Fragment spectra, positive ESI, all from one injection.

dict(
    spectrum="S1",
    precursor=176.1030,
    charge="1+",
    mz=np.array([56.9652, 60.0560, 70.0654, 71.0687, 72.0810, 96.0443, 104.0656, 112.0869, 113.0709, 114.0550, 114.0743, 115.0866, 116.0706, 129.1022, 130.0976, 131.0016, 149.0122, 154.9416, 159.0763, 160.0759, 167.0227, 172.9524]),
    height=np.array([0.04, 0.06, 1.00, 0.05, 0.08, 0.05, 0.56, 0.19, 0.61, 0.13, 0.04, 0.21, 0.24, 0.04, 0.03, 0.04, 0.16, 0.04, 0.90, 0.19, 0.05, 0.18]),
    annotation=["", "", "C4H8N+", "", "C4H10N+", "C5H6NO+ (loss of CH8N2O2)", "", "C5H10N3+ (loss of CH2O2 + H2O)", "C5H9N2O+ (loss of CH5NO2)", "C5H8NO2+ (loss of CH6N2O)", "", "C5H11N2O+ (loss of CH3NO2)", "C5H10NO2+ (loss of CH4N2O)", "", "", "", "", "", "C6H11N2O3+ (loss of NH3)", "", "", ""]
)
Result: Ion C6H14N3O3+, likely [M+H]+ of C6H13N3O3; structure open. Likely class: Carboxylic acids and derivatives. Elutes at 0.6 min.
Possible structures for C6H13N3O3 [M+H]+ (probability): Citrulline, NC(=O)NCCCC(N)C(=O)O (38%); 5-Guanidino-2-hydroxypentanoic acid, N=C(N)NCCCC(O)C(=O)O (5%); other (57%)

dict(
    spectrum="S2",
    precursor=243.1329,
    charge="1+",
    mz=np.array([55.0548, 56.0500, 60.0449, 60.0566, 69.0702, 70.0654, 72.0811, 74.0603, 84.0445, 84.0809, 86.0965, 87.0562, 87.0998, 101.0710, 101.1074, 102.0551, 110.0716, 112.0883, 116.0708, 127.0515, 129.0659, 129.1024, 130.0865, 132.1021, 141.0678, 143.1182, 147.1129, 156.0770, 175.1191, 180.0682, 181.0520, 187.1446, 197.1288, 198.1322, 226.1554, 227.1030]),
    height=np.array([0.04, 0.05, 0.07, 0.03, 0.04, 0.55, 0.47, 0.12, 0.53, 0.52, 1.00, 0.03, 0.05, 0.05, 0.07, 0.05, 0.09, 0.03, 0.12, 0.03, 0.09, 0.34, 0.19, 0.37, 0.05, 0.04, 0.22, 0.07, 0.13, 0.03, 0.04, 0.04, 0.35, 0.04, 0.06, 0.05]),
    annotation=["", "C3H6N+", "C2H6NO+", "", "C5H9+", "C4H8N+", "C4H10N+", "C3H8NO+", "C4H6NO+", "C5H10N+", "C5H12N+", "", "", "C4H9N2O+", "C5H13N2+", "C4H8NO2+", "", "", "C5H10NO2+", "", "C5H9N2O2+", "C6H13N2O+", "C6H12NO2+", "C6H14NO2+", "", "", "C6H15N2O2+ (loss of C5H4O2)", "", "", "", "", "", "C10H17N2O2+ (loss of CH2O2)", "", "", "C10H15N2O4+ (loss of CH4)"]
)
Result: The ion is C11H19N2O4+. Likely class: Carboxylic acids and derivatives. Possibly formed in the source. Elutes at 0.8 min.

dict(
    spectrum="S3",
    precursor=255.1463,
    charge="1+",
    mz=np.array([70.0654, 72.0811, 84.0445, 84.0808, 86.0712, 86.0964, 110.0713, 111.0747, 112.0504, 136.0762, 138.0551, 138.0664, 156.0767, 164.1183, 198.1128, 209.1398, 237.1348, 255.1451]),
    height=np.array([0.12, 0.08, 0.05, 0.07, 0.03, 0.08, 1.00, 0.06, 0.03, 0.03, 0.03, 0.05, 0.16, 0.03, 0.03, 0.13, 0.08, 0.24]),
    annotation=["C4H8N+", "C4H10N+", "C4H6NO+", "C5H10N+", "", "C5H12N+", "C5H8N3+", "", "", "", "", "C6H8N3O+", "C6H10N3O2+ (loss of C5H9NO)", "", "", "C10H17N4O+ (loss of CH2O2)", "C11H17N4O2+ (loss of H2O)", "C11H19N4O3+ precursor"]
)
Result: The ion is C11H19N4O3+. Likely class: Carboxylic acids and derivatives. Elutes at 0.9 min.

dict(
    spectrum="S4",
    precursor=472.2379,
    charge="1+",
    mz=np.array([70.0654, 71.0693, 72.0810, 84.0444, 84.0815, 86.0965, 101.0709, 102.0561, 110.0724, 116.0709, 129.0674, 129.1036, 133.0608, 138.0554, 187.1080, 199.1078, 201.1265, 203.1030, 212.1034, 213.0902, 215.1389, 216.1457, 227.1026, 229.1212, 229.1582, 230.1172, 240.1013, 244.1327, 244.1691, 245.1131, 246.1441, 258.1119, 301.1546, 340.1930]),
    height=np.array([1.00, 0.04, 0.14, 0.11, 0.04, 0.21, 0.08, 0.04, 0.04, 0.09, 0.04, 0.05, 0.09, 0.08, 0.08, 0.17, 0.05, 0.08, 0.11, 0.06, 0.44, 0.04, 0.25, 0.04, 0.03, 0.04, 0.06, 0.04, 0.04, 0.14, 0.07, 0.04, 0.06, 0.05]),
    annotation=["C4H8N+", "", "C4H10N+", "C4H6NO+", "", "C5H12N+", "C4H9N2O+", "C4H8NO2+", "", "C5H10NO2+", "", "", "C4H9N2O3+", "C7H8NO2+", "C8H15N2O3+", "C9H15N2O3+", "C14H17O+", "C8H15N2O4+", "C9H14N3O3+", "C14H13O2+", "C10H19N2O3+", "C8H18N5O2+", "C10H15N2O4+", "", "", "C14H16NO2+", "C15H14NO2+", "", "C16H22NO+", "C10H17N2O5+", "C10H20N3O4+", "C15H16NO3+", "C17H21N2O3+", ""]
)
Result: Ion C20H34N5O8+, likely [M+H]+ of C20H33N5O8; structure open. Elutes at 0.9 min.

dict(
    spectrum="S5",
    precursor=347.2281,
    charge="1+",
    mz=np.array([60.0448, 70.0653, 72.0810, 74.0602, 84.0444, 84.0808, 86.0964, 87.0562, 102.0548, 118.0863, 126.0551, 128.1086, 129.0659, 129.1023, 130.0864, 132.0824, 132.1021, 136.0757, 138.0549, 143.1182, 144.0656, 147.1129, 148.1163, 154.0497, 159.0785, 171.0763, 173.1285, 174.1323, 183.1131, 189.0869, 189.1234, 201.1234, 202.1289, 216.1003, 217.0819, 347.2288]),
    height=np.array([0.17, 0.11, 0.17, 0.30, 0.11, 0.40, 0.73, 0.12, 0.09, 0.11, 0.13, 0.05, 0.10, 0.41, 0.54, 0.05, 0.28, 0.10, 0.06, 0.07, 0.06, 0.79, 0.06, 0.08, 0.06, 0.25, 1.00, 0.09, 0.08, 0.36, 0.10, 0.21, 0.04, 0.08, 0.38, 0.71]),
    annotation=["C2H6NO+", "C4H8N+", "C4H10N+", "C3H8NO+", "C4H6NO+", "C5H10N+", "C5H12N+", "C3H7N2O+", "C4H8NO2+", "C5H12NO2+", "C6H8NO2+", "", "C5H9N2O2+", "C6H13N2O+", "C6H12NO2+", "", "C6H14NO2+", "C8H10NO+", "C7H8NO2+", "C7H15N2O+", "C6H10NO3+", "C6H15N2O2+", "", "C7H8NO3+", "", "C7H11N2O3+", "C8H17N2O2+", "", "C9H15N2O2+", "C7H13N2O4+", "C8H17N2O3+", "C9H17N2O3+", "", "", "C8H13N2O5+", "C15H31N4O5+ precursor"]
)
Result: Ion C15H31N4O5+, likely [M+H]+ of C15H30N4O5; structure open. Elutes at 1.2 min.

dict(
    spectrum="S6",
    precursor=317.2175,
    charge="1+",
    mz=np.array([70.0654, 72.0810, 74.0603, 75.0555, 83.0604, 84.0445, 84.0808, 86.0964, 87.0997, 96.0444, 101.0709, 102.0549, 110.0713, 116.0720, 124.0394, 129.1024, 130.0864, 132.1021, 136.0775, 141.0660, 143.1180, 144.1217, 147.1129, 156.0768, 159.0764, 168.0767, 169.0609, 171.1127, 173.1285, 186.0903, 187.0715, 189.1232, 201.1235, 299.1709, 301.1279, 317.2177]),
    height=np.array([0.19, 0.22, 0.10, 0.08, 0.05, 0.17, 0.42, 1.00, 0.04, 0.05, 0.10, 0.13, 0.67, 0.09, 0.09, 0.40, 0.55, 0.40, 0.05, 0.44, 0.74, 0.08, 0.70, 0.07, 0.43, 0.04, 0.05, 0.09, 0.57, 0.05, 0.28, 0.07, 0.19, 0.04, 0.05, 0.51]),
    annotation=["C4H8N+", "C4H10N+", "C3H8NO+", "C2H7N2O+", "C4H7N2+", "C4H6NO+", "C5H10N+", "C5H12N+", "", "C5H6NO+", "C4H9N2O+", "C4H8NO2+", "C5H8N3+", "", "C6H6NO2+", "C6H13N2O+", "C6H12NO2+", "C6H14NO2+", "", "C6H9N2O2+", "C7H15N2O+", "", "C6H15N2O2+", "C6H10N3O2+", "C6H11N2O3+", "C7H10N3O2+", "C7H9N2O3+", "C8H15N2O2+", "C8H17N2O2+", "", "C7H11N2O4+", "C8H17N2O3+", "C9H17N2O3+", "", "", "C14H29N4O4+ precursor"]
)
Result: Ion C14H29N4O4+, likely [M+H]+ of C14H28N4O4; structure open. Likely class: Polypeptides. Elutes at 1.3 min.
Possible structures for C14H28N4O4 [M+H]+ (probability): isoleucylglycyllysine, CCC(C)C(N)C(=O)NCC(=O)NC(CCCCN)C(=O)O (6%); leucylglycyllysine, CC(C)CC(N)C(=O)NCC(=O)NC(CCCCN)C(=O)O (4%); other (90%)

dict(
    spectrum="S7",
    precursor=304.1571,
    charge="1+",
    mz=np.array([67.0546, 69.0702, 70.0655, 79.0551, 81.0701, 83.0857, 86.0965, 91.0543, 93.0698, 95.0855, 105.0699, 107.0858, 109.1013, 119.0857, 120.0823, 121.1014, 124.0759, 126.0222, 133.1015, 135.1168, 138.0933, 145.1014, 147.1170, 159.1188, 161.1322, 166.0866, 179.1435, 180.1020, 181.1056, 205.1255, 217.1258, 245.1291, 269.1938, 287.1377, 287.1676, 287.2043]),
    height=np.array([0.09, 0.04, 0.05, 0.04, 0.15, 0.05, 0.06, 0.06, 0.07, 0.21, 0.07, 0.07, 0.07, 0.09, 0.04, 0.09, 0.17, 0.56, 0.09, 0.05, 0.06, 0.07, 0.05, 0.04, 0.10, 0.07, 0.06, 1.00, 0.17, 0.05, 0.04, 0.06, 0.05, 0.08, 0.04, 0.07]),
    annotation=["C5H7+", "C5H9+", "C4H8N+", "", "C6H9+", "C6H11+", "C5H12N+", "C7H7+", "C7H9+", "C7H11+", "C8H9+", "C8H11+", "C8H13+", "C9H11+", "", "C9H13+", "C7H10NO+", "C2H8NO3S+", "C10H13+", "C10H15+", "", "C11H13+", "C11H15+", "", "C12H17+", "C9H12NO2+", "C12H19O+", "C10H14NO2+", "", "C10H21O2S+ (loss of C4H5NO2)", "", "", "", "", "", ""]
)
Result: The ion is C14H26NO4S+. Likely class: Fatty Acyls. Elutes at 3.0 min.

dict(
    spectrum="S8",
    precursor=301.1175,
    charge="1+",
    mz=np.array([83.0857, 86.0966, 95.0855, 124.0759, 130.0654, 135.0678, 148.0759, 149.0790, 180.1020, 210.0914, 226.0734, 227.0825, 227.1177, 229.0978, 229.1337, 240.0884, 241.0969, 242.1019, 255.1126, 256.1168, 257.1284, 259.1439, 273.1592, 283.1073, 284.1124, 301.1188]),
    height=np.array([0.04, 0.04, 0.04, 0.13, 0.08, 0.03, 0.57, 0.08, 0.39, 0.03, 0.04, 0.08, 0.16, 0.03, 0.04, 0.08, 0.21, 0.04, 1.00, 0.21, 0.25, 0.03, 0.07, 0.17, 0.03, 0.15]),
    annotation=["C6H11+", "", "", "C7H10NO+", "C9H8N+", "", "C9H10NO+", "", "C10H14NO2+", "", "", "C13H11N2O2+ (loss of C3H6O2)", "C14H15N2O+ (loss of C2H2O3)", "", "", "", "C14H13N2O2+ (loss of C2H4O2)", "", "C15H15N2O2+ (loss of CH2O2)", "", "C15H17N2O2+ (loss of CO2)", "", "", "C16H15N2O3+ (loss of H2O)", "", "C16H17N2O4+ precursor"]
)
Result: The ion is C16H17N2O4+. Elutes at 3.0 min.

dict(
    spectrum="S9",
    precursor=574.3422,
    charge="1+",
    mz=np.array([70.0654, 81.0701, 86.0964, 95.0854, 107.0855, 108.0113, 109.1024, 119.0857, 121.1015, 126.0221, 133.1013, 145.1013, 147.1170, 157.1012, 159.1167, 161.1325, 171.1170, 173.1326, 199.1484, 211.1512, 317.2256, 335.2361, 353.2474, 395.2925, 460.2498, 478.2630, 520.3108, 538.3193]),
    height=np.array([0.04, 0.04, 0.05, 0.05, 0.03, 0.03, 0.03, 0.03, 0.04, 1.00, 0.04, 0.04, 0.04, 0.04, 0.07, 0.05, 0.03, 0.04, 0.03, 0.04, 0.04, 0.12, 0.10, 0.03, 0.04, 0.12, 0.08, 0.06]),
    annotation=["", "C6H9+", "", "C7H11+", "C8H11+", "C2H6NO2S+", "C8H13+", "C9H11+", "C9H13+", "C2H8NO3S+", "C10H13+", "C11H13+", "C11H15+", "C12H13+", "C12H15+", "C12H17+", "C13H15+", "C13H17+", "C15H19+", "C13H23S+", "", "", "", "C27H39O2+", "", "", "", ""]
)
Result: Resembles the [M+H]+ spectrum of taurohyocholic acid (CC(CCC(=O)NCCS(=O)(=O)O)C1CCC2C3C(O)C(O)C4CC(O)CCC4(C)C3CCC12C, m/z 516.2990); the precursor differs by +C3H6O. Formula C29H51NO8S, [M+H]+. The link is tentative. Elutes at 3.5 min.

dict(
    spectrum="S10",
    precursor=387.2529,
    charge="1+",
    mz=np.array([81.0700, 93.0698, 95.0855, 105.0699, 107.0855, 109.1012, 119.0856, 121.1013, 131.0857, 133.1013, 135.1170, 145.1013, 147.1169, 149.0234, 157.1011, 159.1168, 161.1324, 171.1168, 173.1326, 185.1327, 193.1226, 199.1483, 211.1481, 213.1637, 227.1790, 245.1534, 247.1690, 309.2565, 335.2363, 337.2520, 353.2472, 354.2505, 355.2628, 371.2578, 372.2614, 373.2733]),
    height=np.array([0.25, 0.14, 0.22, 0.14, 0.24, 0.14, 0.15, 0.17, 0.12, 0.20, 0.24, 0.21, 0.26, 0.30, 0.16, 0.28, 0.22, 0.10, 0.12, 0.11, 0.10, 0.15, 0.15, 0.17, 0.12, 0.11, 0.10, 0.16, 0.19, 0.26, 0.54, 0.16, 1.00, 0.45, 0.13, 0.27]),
    annotation=["C6H9+", "C7H9+", "C7H11+", "C8H9+", "C8H11+", "C8H13+", "C9H11+", "C9H13+", "C10H11+", "C10H13+", "C10H15+", "C11H13+", "C11H15+", "", "C12H13+", "C12H15+", "C12H17+", "C13H15+", "C13H17+", "C14H17+", "", "C15H19+", "C16H19+", "C16H21+", "C17H23+", "C16H21O2+", "", "C23H33+ (loss of CH2O4)", "", "", "", "", "", "", "", ""]
)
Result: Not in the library, but it fragments like 12-Ketolithocholic acid (CC(CCC(=O)O)C1CCC2C3CCC4CC(O)CCC4(C)C3CC(=O)C12C) offset by -4.0313 = -H4. That gives C24H34O4 ([M+H]+). The formula is firmer than the structure. Elutes at 3.8 min.

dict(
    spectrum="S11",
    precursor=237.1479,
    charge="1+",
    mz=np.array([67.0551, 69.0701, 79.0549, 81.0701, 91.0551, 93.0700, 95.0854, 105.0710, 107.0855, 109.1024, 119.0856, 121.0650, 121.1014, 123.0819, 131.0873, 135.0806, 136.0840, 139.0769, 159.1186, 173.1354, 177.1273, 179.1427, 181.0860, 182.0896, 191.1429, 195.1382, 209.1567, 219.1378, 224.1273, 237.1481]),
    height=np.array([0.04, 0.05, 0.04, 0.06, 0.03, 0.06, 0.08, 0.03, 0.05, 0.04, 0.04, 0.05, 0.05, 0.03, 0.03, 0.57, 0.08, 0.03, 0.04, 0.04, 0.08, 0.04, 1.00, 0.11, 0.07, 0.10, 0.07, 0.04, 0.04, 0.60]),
    annotation=["", "C5H9+", "", "C6H9+", "", "C7H9+", "C7H11+", "", "C8H11+", "", "C9H11+", "C8H9O+", "C9H13+", "", "", "C9H11O+", "", "", "", "", "C12H17O+ (loss of C2H4O2)", "C12H19O+ (loss of C2H2O2)", "C10H13O3+ (loss of C4H8)", "", "C13H19O+ (loss of CH2O2)", "C12H19O2+ (loss of C2H2O)", "", "C14H19O2+ (loss of H2O)", "", "C14H21O3+ precursor"]
)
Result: The ion is C14H21O3+. Elutes at 4.2 min.

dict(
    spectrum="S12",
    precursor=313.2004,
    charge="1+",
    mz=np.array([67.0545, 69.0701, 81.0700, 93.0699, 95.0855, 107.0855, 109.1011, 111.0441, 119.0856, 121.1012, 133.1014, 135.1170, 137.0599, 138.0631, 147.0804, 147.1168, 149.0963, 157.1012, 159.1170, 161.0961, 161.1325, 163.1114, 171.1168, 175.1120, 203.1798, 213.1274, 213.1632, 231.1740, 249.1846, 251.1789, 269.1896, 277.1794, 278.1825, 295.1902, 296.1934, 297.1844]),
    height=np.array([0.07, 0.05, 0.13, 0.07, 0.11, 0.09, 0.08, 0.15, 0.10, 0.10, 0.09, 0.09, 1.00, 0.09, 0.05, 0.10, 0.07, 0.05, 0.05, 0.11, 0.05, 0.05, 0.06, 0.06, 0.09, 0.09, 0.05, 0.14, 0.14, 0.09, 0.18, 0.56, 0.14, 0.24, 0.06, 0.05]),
    annotation=["C5H7+", "C5H9+", "C6H9+", "C7H9+", "C7H11+", "C8H11+", "C8H13+", "C6H7O2+", "C9H11+", "C9H13+", "C10H13+", "C10H15+", "C8H9O2+", "", "C10H11O+", "C11H15+", "C10H13O+", "C12H13+", "C12H15+", "C11H13O+", "C12H17+", "C11H15O+", "C13H15+", "", "C15H23+", "C15H17O+", "C16H21+", "C16H23O+ (loss of CH6O4)", "C16H25O2+ (loss of CH2O2 + H2O)", "", "", "C17H25O3+ (loss of 2 H2O)", "", "C17H27O4+ (loss of H2O)", "", ""]
)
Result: The ion is C17H29O5+. Elutes at 4.5 min.

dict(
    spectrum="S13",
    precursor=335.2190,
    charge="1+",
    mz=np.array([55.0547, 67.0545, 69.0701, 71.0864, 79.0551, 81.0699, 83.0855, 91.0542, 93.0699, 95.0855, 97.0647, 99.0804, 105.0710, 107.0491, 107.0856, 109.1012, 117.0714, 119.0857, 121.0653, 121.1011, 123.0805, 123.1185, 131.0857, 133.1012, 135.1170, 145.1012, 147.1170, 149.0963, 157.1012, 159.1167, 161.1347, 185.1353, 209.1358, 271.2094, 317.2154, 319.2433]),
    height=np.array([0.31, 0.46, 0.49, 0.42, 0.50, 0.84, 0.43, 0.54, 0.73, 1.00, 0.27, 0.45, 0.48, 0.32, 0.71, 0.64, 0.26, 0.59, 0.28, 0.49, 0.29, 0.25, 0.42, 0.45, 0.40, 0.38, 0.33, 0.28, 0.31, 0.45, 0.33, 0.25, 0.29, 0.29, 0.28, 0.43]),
    annotation=["C4H7+", "C5H7+", "C5H9+", "", "C6H7+", "C6H9+", "", "C7H7+", "C7H9+", "C7H11+", "C6H9O+", "", "C8H9+", "C7H7O+", "C8H11+", "C8H13+", "", "C9H11+", "C8H9O+", "C9H13+", "C8H11O+", "", "C10H11+", "C10H13+", "", "C11H13+", "C11H15+", "C10H13O+", "C12H13+", "C12H15+", "", "", "", "", "", ""]
)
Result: Formula C20H30O4, ion [M+H]+. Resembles 7-hydroxy-1,4a-dimethyl-9-oxo-7-propan-2-yl-2,3,4,4b,5,6,10,10a-octahydrophenanthrene-1-carboxylic acid (CC(C)C1(O)C=C2C(=O)CC3C(C)(C(=O)O)CCCC3(C)C2CC1) but not peak for peak; possibly an isomer. Could also be 14-deoxyandrographolide (C=C1CCC2C(C)(CO)C(O)CCC2(C)C1CCC1=CCOC1=O). Belongs to Prenol lipids. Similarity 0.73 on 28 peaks. Elutes at 4.9 min.

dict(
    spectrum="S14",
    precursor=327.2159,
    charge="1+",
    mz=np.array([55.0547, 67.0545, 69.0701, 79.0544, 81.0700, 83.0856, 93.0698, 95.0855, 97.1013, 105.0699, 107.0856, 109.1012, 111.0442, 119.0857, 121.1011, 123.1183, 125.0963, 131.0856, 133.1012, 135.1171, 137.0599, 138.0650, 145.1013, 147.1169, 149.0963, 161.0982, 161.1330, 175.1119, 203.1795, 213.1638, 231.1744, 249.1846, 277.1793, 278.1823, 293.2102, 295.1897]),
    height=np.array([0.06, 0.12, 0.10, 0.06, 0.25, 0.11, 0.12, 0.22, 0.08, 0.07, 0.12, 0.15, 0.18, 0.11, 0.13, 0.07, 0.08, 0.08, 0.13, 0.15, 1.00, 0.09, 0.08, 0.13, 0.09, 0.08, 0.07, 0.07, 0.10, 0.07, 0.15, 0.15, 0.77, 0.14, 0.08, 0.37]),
    annotation=["C4H7+", "C5H7+", "C5H9+", "C6H7+", "C6H9+", "C6H11+", "C7H9+", "C7H11+", "C7H13+", "C8H9+", "C8H11+", "C8H13+", "C6H7O2+", "C9H11+", "C9H13+", "", "C8H13O+", "C10H11+", "C10H13+", "C10H15+", "C8H9O2+", "", "C11H13+", "C11H15+", "C10H13O+", "", "C12H17+", "C12H15O+", "C15H23+", "C16H21+", "C16H23O+ (loss of C2H8O4)", "C16H25O2+ (loss of C2H6O3)", "C17H25O3+ (loss of CH6O2)", "", "", "C17H27O4+ (loss of CH4O)"]
)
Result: Ion C18H31O5+, likely [M+H]+ of C18H30O5; structure open. Elutes at 5.1 min.
Possible structures for C18H30O5 [M+H]+ (probability): 11-(2-methoxy-3,4-dimethyl-5-oxofuran-2-yl)undecanoic acid, COC1(CCCCCCCCCCC(=O)O)OC(=O)C(C)=C1C (41%); COC(=O)CCCCCCCCCCC1(O)OC(=O)C(C)=C1C (11%); other (48%)

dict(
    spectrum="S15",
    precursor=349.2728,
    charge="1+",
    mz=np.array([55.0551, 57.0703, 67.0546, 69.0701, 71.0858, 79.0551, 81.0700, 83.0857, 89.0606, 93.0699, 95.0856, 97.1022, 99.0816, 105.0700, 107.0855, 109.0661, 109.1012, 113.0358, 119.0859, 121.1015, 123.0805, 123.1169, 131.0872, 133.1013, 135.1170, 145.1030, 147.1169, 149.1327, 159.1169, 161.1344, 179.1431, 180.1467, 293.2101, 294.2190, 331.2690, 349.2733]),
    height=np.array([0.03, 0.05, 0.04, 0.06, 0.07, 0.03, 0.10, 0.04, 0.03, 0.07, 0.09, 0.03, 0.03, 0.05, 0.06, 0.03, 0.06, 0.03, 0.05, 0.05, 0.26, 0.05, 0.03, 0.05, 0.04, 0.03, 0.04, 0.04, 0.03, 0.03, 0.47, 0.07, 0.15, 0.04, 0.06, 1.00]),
    annotation=["C4H7+", "", "C5H7+", "C5H9+", "C5H11+", "C6H7+", "C6H9+", "C6H11+", "", "C7H9+", "C7H11+", "C7H13+", "C6H11O+", "C8H9+", "C8H11+", "", "C8H13+", "", "C9H11+", "C9H13+", "", "C9H15+", "", "C10H13+", "C10H15+", "", "C11H15+", "C11H17+", "C12H15+", "", "C12H19O+", "", "", "", "", "C22H37O3+ precursor"]
)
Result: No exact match. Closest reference: FA 18:3;O ([M+H]+ 295.2268), shifted by +54.0470 (+C4H6). So [M+H]+ of C22H36O3. The formula is firmer than the structure. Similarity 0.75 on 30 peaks. Elutes at 5.5 min.

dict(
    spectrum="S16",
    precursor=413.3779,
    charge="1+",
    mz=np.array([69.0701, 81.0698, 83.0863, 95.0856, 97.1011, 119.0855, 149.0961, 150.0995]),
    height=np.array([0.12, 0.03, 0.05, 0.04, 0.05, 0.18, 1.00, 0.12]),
    annotation=["C5H9+", "", "C6H11+", "C7H11+", "C7H13+", "C9H11+", "C10H13O+", ""]
)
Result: The ion is C29H49O+. Likely class: Prenol lipids. Elutes at 5.8 min.

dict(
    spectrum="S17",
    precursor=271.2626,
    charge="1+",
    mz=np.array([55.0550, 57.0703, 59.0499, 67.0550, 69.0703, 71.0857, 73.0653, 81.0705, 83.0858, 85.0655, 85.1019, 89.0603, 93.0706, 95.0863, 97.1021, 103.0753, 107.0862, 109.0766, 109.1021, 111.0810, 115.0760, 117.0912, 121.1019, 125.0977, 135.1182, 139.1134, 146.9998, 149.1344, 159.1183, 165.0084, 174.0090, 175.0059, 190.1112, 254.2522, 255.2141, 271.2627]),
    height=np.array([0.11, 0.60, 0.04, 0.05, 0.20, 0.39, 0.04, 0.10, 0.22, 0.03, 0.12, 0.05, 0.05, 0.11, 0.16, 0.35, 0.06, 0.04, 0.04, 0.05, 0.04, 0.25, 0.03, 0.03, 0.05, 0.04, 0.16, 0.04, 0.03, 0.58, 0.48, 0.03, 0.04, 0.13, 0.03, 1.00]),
    annotation=["C4H7+", "C4H9+", "C3H7O+", "C5H7+", "C5H9+", "C5H11+", "C4H9O+", "C6H9+", "C6H11+", "C5H9O+", "C6H13+", "", "C7H9+", "C7H11+", "C7H13+", "C5H11O2+", "C8H11+", "", "C8H13+", "C7H11O+", "C6H11O2+", "C6H13O2+", "C9H13+", "", "", "", "", "", "", "", "", "", "", "", "", "C17H35O2+ precursor"]
)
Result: Ion C17H35O2+, likely [M+H]+ of C17H34O2; structure open. Likely class: Fatty Acyls. Elutes at 6.2 min.

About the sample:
Organism or sample type: Mus musculus
MS platform: Q-Exactive
Preparation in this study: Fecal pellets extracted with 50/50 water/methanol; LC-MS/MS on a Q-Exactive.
Sample: treatment: room air control; medium: high-fat diet; extract: 50/50 water/methanol; genotype: LDLR knockout; material: feces; time: collection 4; cage: 11; latitude and longitude as deposited: 32.84 N, 117.26 W; setting: On counter; dose: 4 weeks
Study: Mouse Fecal Metabolites
